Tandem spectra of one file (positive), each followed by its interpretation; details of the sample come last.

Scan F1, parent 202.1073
strong (>25%): 99.045 [C5H7O2+] 100.076 [C5H10NO+] 104.071 [C4H10NO2+] 128.071 [C6H10NO2+] 170.081 [C8H12NO3+] 202.108 [C9H16NO4+ precursor]
weak (<25%): 82.066 [C5H8N+] 83.050 [C5H7O+] 86.061 [C4H8NO+] 87.045 [C4H7O2+] 98.061 [C5H8NO+] 110.061 [C6H8NO+] 111.044 [C6H7O2+] 114.092 [C6H12NO+] 116.071 [C5H10NO2+] 124.076 [C7H10NO+] 125.060 [C7H9O2+] 142.087 [C7H12NO2+] 152.071 [C8H10NO2+] 160.097 [C7H14NO3+] 184.007 184.097 [C9H14NO3+]
Ion formula C9H16NO4+; adduct and structure open. (p = 1.00). Retention time: 2.6 min.

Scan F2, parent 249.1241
strong (>25%): 231.113 [C13H15N2O2+] 249.124 [C13H17N2O3+ precursor]
weak (<25%): 85.029 95.013 97.029 121.029 127.039 [C6H7O3+] 139.040 161.059 185.108 187.088 188.095 189.067 189.103 [C11H13N2O+] 203.034 203.119 [C12H15N2O+] 205.135 216.090 217.098 221.092 231.029 232.095
Ion formula C13H17N2O3+; adduct and structure open. (p = 1.00). Retention time: 2.5 min.

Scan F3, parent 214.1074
strong (>25%): 136.076 [C8H10NO+] 196.097 [C10H14NO3+] 214.107 [C10H16NO4+ precursor]
weak (<25%): 108.081 [C7H10N+] 110.061 [C6H8NO+] 112.076 [C6H10NO+] 122.024 122.060 [C7H8NO+] 128.071 [C6H10NO2+] 136.039 [C7H6NO2+] 140.034 [C6H6NO3+] 140.071 [C7H10NO2+] 154.049 [C7H8NO3+] 154.086 [C8H12NO2+] 164.071 [C9H10NO2+] 168.102 [C9H14NO2+] 179.034 182.045 182.081 [C9H12NO3+] 196.133 197.045 197.080
C10H16NO4+; most likely C10H15NO4 as [M+H]+. No structure assigned. (p = 0.95). Retention time: 2.7 min.

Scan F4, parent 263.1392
strong (>25%): 245.129 [C14H17N2O2+] 263.140 [C14H19N2O3+ precursor]
weak (<25%): 87.045 [C4H7O2+] 93.071 [C7H9+] 109.065 [C7H9O+] 111.081 [C7H11O+] 116.071 121.065 [C8H9O+] 139.076 [C8H11O2+] 203.083 [C11H11N2O2+] 203.119 209.117 [C12H17O3+] 217.098 [C12H13N2O2+] 217.135 [C13H17N2O+] 219.149 [C13H19N2O+] 227.128 230.105 231.077 231.113 [C13H15N2O2+] 235.108 [C12H15N2O3+] 245.043 245.093
Ion formula C14H19N2O3+; adduct and structure open. (p = 0.91). Retention time: 2.6 min.

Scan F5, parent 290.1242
strong (>25%): 138.055 [C7H8NO2+]
weak (<25%): 81.034 84.045 [C4H6NO+] 96.045 [C5H6NO+] 97.029 98.061 [C5H8NO+] 99.045 109.029 126.055 [C6H8NO2+] 127.039 142.086 144.066 [C6H10NO3+] 152.071 168.066 [C8H10NO3+] 186.076 [C8H12NO4+] 195.066 209.081 216.123 [C10H18NO4+] 237.076 240.123 244.154 255.086 [C12H15O6+]
Ion formula C12H20NO7+; adduct and structure open. Likely class: Organooxygen compounds. (p = 1.00). Retention time: 2.4 min.
Possible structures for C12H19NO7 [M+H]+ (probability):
C=C(C)C(=O)OC1OC(CO)C(O)C(O)C1NC(C)=O 13%
CC(=O)N(C(=O)C1CC1)C1C(O)OC(CO)C(O)C1O (in silico) 4%
C=C(C)C(=O)OCC1OC(O)C(NC(C)=O)C(O)C1O 3%
other 80%

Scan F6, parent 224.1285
strong (>25%): 133.065 [C9H9O+] 137.060 [C8H9O2+] 179.070 [C10H11O3+] 224.128 [C12H18NO3+ precursor]
weak (<25%): 83.050 85.029 87.045 99.045 [C5H7O2+] 101.060 105.071 109.065 [C7H9O+] 135.081 143.070 [C7H11O3+] 151.075 161.060 [C10H9O2+] 164.071 164.107 175.097 178.087 178.123 [C11H16NO+] 206.081 206.118 [C12H16NO2+]
Ion formula C12H18NO3+; adduct and structure open. Likely class: Carboxylic acids and derivatives. (p = 1.00). Retention time: 2.4 min.

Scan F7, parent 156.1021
strong (>25%): 79.055 [C6H7+] 93.071 [C7H9+] 95.050 [C6H7O+] 97.065 [C6H9O+] 111.081 [C7H11O+] 121.065 [C8H9O+] 124.076 [C7H10NO+] 138.092 [C8H12NO+] 139.076 [C8H11O2+] 156.102 [C8H14NO2+ precursor]
weak (<25%): 83.086 [C6H11+] 91.055 [C7H7+] 95.086 [C7H11+] 96.045 [C5H6NO+] 96.053 96.081 [C6H10N+] 103.055 [C8H7+] 110.061 [C6H8NO+] 110.097 [C7H12N+] 112.076 [C6H10NO+] 126.092 [C7H12NO+] 138.001
Ion formula C8H14NO2+; adduct and structure open. (p = 0.99). Retention time: 2.7 min.

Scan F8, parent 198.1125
strong (>25%): 124.076 [C7H10NO+] 156.102 [C8H14NO2+]
weak (<25%): 79.055 81.070 96.081 [C6H10N+] 97.065 110.061 111.081 112.040 125.060 [C7H9O2+] 126.956 128.071 138.092 [C8H12NO+] 138.128 139.076 [C8H11O2+] 152.070 153.091 156.066 157.086 [C8H13O3+] 180.065 180.102 198.113 [C10H16NO3+ precursor]
Ion formula C10H16NO3+; adduct and structure open. (p = 1.00). Retention time: 2.4 min.

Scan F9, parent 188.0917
strong (>25%): 114.055 [C5H8NO2+] 128.071 [C6H10NO2+] 146.081 [C6H12NO3+] 156.066 [C7H10NO3+]
weak (<25%): 82.029 [C4H4NO+] 83.050 84.045 85.029 86.061 [C4H8NO+] 87.045 96.045 [C5H6NO+] 98.061 101.060 110.060 111.044 124.039 129.055 142.050 142.087 170.081 170.097 188.092 [C8H14NO4+ precursor]
C8H14NO4+; most likely C8H13NO4 as [M+H]+. No structure assigned. (p = 0.90). Retention time: 2.6 min.

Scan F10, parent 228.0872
strong (>25%): 182.081 [C9H12NO3+] 192.066 [C10H10NO3+] 210.076 [C10H12NO4+]
weak (<25%): 110.060 122.061 [C7H8NO+] 124.076 128.951 136.039 136.076 [C8H10NO+] 138.091 [C8H12NO+] 150.055 [C8H8NO2+] 154.050 [C7H8NO3+] 154.087 [C8H12NO2+] 163.941 164.071 [C9H10NO2+] 165.055 166.086 168.065 [C8H10NO3+] 193.086 196.061 [C9H10NO4+] 210.112 228.086 [C10H14NO5+ precursor]
C10H14NO5+; most likely C10H13NO5 as [M+H]+. No structure assigned. (p = 0.89). Retention time: 2.5 min.

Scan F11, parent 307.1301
strong (>25%): 289.119 [C15H17N2O4+] 307.129 [C15H19N2O5+ precursor]
weak (<25%): 85.029 [C4H5O2+] 99.045 [C5H7O2+] 111.045 [C6H7O2+] 215.083 [C12H11N2O2+] 229.099 [C13H13N2O2+] 231.113 [C13H15N2O2+] 243.115 [C14H15N2O2+] 245.092 [C13H13N2O3+] 245.129 [C14H17N2O2+] 247.108 [C13H15N2O3+] 257.092 [C14H13N2O3+] 261.125 [C14H17N2O3+] 263.140 [C14H19N2O3+] 271.109 [C15H15N2O3+] 275.021 275.103 [C14H15N2O4+] 289.035 289.081 289.155 290.104 [C15H16NO5+]
Ion formula C15H19N2O5+; adduct and structure open. (p = 1.00). Retention time: 2.6 min.

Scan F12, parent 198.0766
strong (>25%): 124.040 [C6H6NO2+] 156.066 [C7H10NO3+] 166.050 [C8H8NO3+] 184.061 [C8H10NO4+]
weak (<25%): 96.045 96.081 110.060 124.076 [C7H10NO+] 138.055 [C7H8NO2+] 138.091 139.075 142.050 [C6H8NO3+] 152.070 156.102 180.065 180.102 198.076 [C9H12NO4+ precursor]
Ion formula C9H12NO4+; adduct and structure open. (p = 1.00). Retention time: 2.5 min.

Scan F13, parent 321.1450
strong (>25%): 303.135 [C16H19N2O4+] 321.146 [C16H21N2O5+ precursor]
weak (<25%): 83.050 [C5H7O+] 85.029 [C4H5O2+] 85.065 [C5H9O+] 99.045 [C5H7O2+] 139.039 [C7H7O3+] 169.050 [C8H9O4+] 178.050 [C9H8NO3+] 229.098 [C13H13N2O2+] 243.113 [C14H15N2O2+] 247.107 257.044 261.124 [C14H17N2O3+] 271.108 [C15H15N2O3+] 275.102 [C14H15N2O4+] 275.139 [C15H19N2O3+] 277.120 [C14H17N2O4+] 285.124 [C16H17N2O3+] 289.118 [C15H17N2O4+] 303.052 303.098
Ion formula C16H21N2O5+; adduct and structure open. (p = 0.99). Retention time: 2.6 min.

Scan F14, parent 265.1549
strong (>25%): 219.150 [C13H19N2O+] 229.098 247.108 247.145 [C14H19N2O2+] 265.155 [C14H21N2O3+ precursor]
weak (<25%): 146.084 158.060 159.080 175.123 177.103 178.111 188.095 201.102 203.118 [C12H15N2O+] 204.126 205.099 219.030 219.065 219.114 229.132 233.093 247.024
Ion formula C14H21N2O3+; adduct and structure open. (p = 0.99). Retention time: 2.5 min.

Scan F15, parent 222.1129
strong (>25%): 204.102 [C12H14NO2+] 222.113 [C12H16NO3+ precursor]
weak (<25%): 91.055 [C7H7+] 107.050 115.076 130.087 147.068 148.076 [C9H10NO+] 160.077 161.084 162.055 162.091 [C10H12NO+] 163.076 176.035 176.071 176.107 [C11H14NO+] 190.050 190.086 [C11H12NO2+] 194.045 194.081 194.118 204.067
Ion formula C12H16NO3+; adduct and structure open. (p = 1.00). Retention time: 2.6 min.

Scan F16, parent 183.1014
strong (>25%): 95.086 [C7H11+] 97.065 [C6H9O+] 99.045 [C5H7O2+] 123.081 [C8H11O+] 124.076 125.060 [C7H9O2+] 137.096 [C9H13O+] 155.107 [C9H15O2+] 165.091 [C10H13O2+] 166.086 183.102 [C10H15O3+ precursor]
weak (<25%): 81.071 [C6H9+] 93.071 [C7H9+] 95.050 [C6H7O+] 109.065 [C7H9O+] 109.102 [C8H13+] 119.086 [C9H11+] 123.045 [C7H7O2+] 127.076 [C7H11O2+] 137.060 [C8H9O2+] 141.091 [C8H13O2+] 147.081 [C10H11O+]
Ion formula C10H15O3+; adduct and structure open. (p = 1.00). Retention time: 2.7 min.

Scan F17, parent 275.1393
strong (>25%): 257.129 [C15H17N2O2+] 275.139 [C15H19N2O3+ precursor]
weak (<25%): 82.066 84.045 [C4H6NO+] 86.097 [C5H12N+] 98.061 [C5H8NO+] 102.055 111.044 132.102 [C6H14NO2+] 144.065 160.087 162.076 173.071 214.110 215.119 [C13H15N2O+] 216.066 229.134 [C14H17N2O+] 230.092 242.105 243.077 243.113 [C14H15N2O2+] 258.133
Ion formula C15H19N2O3+; adduct and structure open. (p = 1.00). Retention time: 2.5 min.

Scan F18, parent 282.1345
strong (>25%): 264.123 [C14H18NO4+] 282.135 [C14H20NO5+ precursor]
weak (<25%): 127.040 [C6H7O3+] 162.092 [C10H12NO+] 169.050 176.107 [C11H14NO+] 190.086 [C11H12NO2+] 197.045 [C9H9O5+] 204.067 204.102 [C12H14NO2+] 208.133 218.082 222.076 222.114 232.097 [C13H14NO3+] 236.093 236.128 [C13H18NO3+] 246.077 250.106 264.052 264.089 264.198
C14H20NO5+; most likely C14H19NO5 as [M+H]+. No structure assigned. (p = 0.93). Retention time: 2.5 min.

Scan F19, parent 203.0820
strong (>25%): 175.087 [C10H11N2O+] 203.082 [C11H11N2O2+ precursor]
weak (<25%): 79.055 [C6H7+] 81.071 83.050 [C5H7O+] 97.065 99.045 [C5H7O2+] 111.045 [C6H7O2+] 116.050 [C8H6N+] 116.107 125.024 125.060 [C7H9O2+] 130.065 [C9H8N+] 143.070 153.019 153.055 157.076 [C10H9N2+] 158.118 159.092 [C10H11N2+] 167.070 171.068 185.071 [C11H9N2O+]
C11H11N2O2+; most likely C11H10N2O2 as [M+H]+. No structure assigned. (p = 0.82). Retention time: 2.7 min.

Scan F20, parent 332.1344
strong (>25%): 181.086 [C10H13O3+] 191.070 [C11H11O3+] 205.086 [C12H13O3+] 209.082 [C11H13O4+] 219.065 [C12H11O4+] 233.081 [C13H13O4+] 233.118 237.076 [C12H13O5+] 251.092 [C13H15O5+] 261.113 279.087 [C14H15O6+] 279.124 297.061 297.098 [C14H17O7+] 315.108 [C14H19O8+]
weak (<25%): 101.060 [C5H9O2+] 163.076 [C10H11O2+] 177.092 [C11H13O2+] 251.056 [C12H11O6+] 261.077 [C14H13O5+] 265.072 [C13H13O6+] 269.102 [C13H17O6+]
C14H22NO8+; most likely C14H18O8 as [M+NH4]+. No structure assigned. (p = 0.96). Retention time: 2.7 min.

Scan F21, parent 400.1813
strong (>25%): 155.034 [C7H7O4+] 173.045 [C7H9O5+]
weak (<25%): 75.045 83.050 [C5H7O+] 85.029 [C4H5O2+] 87.045 [C4H7O2+] 95.013 [C5H3O2+] 97.029 99.045 [C5H7O2+] 111.044 [C6H7O2+] 113.024 [C5H5O3+] 117.055 123.008 127.039 [C6H7O3+] 129.055 131.034 [C5H7O4+] 145.050 [C6H9O4+] 187.061 205.070 [C8H13O6+] 319.080 365.088 383.099
C15H30NO11+; most likely C15H26O11 as [M+NH4]+. No structure assigned. Likely class: Organooxygen compounds. (p = 0.95). Retention time: 2.5 min.

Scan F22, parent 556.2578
strong (>25%): 98.061 [C5H8NO+] 116.071 [C5H10NO2+] 142.087 [C7H12NO2+] 160.097 [C7H14NO3+] 174.113 [C8H16NO3+]
weak (<25%): 83.050 [C5H7O+] 84.045 [C4H6NO+] 84.081 [C5H10N+] 85.029 [C4H5O2+] 86.061 [C4H8NO+] 88.076 [C4H10NO+] 100.076 [C5H10NO+] 101.060 [C5H9O2+] 102.056 [C4H8NO2+] 110.061 [C6H8NO+] 111.045 [C6H7O2+] 118.087 [C5H12NO2+] 126.055 [C6H8NO2+] 156.103 [C8H14NO2+] 188.129 [C9H18NO3+] 246.135 [C11H20NO5+] 556.262 [C23H42NO14+ precursor]
Ion formula C23H42NO14+; adduct and structure open. Likely class: Organooxygen compounds. (p = 0.91). Retention time: 2.6 min.

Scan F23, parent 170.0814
strong (>25%): 110.061 [C6H8NO+] 111.045 [C6H7O2+] 128.071 [C6H10NO2+]
weak (<25%): 82.066 [C5H8N+] 83.050 [C5H7O+] 86.061 96.045 [C5H6NO+] 98.061 100.076 [C5H10NO+] 112.076 124.076 138.055 [C7H8NO2+] 142.087 146.982 152.035 152.070 153.019 170.082 [C8H12NO3+ precursor]
Ion formula C8H12NO3+; adduct and structure open. Possibly formed in the source. (p = 0.92). Retention time: 2.6 min.

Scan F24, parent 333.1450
strong (>25%): 315.134 [C17H19N2O4+] 333.146 [C17H21N2O5+ precursor]
weak (<25%): 91.055 99.045 112.076 135.080 142.087 151.076 213.103 214.110 241.097 [C14H13N2O2+] 242.105 [C11H16NO5+] 255.112 271.111 283.108 [C16H15N2O3+] 287.104 287.139 289.155 298.100 301.086 301.118 [C16H17N2O4+] 315.100
Ion formula C17H21N2O5+; adduct and structure open. (p = 1.00). Retention time: 2.7 min.

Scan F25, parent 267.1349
strong (>25%): 231.113 [C13H15N2O2+] 249.124 [C13H17N2O3+] 267.134 [C13H19N2O4+ precursor]
weak (<25%): 147.081 160.112 161.060 175.075 189.054 189.103 [C11H13N2O+] 193.050 203.071 203.119 [C12H15N2O+] 204.102 221.045 221.081 221.129 [C12H17N2O2+] 222.113 231.028 235.073 235.108 [C12H15N2O3+] 249.083 250.109
C13H19N2O4+; most likely C13H18N2O4 as [M+H]+. No structure assigned. (p = 0.75). Retention time: 2.5 min.

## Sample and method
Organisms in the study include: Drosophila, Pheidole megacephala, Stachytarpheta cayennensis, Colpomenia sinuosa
Instrument: Q Exactive
Preparation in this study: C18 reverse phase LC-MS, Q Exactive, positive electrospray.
Extract: methanol (100%)
Latitude and longitude as deposited: 21.64 N, 158.06 W
Material: seawater dissolved organic matter
Method: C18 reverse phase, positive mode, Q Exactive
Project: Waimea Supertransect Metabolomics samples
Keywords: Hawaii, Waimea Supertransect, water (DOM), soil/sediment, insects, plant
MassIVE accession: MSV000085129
